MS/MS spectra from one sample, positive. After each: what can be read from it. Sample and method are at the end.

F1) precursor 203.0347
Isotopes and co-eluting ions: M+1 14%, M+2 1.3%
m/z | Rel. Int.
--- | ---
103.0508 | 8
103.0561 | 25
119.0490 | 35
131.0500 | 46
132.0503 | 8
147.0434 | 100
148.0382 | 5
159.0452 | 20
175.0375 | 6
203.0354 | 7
The ion is C11H7O4+. Class: Coumarins and derivatives. Possibly formed in the source. Estimated probability 1.00. It comes off at 47 s. Energy setting: 20.

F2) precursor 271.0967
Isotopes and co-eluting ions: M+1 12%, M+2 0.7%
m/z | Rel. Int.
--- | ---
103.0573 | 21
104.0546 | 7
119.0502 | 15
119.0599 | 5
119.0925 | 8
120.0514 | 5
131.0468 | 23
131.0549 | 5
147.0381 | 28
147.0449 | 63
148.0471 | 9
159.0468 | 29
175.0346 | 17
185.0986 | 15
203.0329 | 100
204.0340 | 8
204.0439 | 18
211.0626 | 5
The ion is C16H15O4+. Estimated probability 0.97. It comes off at 46 s. Energy setting: 20.

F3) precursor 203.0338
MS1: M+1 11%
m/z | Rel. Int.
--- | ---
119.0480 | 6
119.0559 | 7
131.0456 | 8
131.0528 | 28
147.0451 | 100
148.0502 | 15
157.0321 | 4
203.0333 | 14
The ion is C11H7O4+. Class: Coumarins and derivatives. Possibly formed in the source. Estimated probability 1.00. It comes off at 46 s. Energy setting: 20.

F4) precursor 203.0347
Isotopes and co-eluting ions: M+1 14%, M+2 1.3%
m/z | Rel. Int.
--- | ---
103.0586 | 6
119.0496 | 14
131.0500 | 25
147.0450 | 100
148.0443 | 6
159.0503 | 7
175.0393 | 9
The ion is C11H7O4+. Possibly formed in the source. Estimated probability 1.00. It comes off at 47 s. Energy setting: 20.

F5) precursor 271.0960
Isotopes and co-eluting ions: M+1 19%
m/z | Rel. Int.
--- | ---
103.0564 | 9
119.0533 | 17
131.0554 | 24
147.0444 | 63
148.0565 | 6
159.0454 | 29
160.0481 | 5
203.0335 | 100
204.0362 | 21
The ion is C16H15O4+. Class: Coumarins and derivatives. Estimated probability 1.00. It comes off at 48 s. Energy setting: 20.

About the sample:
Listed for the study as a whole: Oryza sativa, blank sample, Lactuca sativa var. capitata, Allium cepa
Mass spectrometer: Waters Xevo G2 Q-Tof
Run details: biomaterial provider: Hoshi University; organism: Citrus sphaerocarpa; tissue: pericarp
Project: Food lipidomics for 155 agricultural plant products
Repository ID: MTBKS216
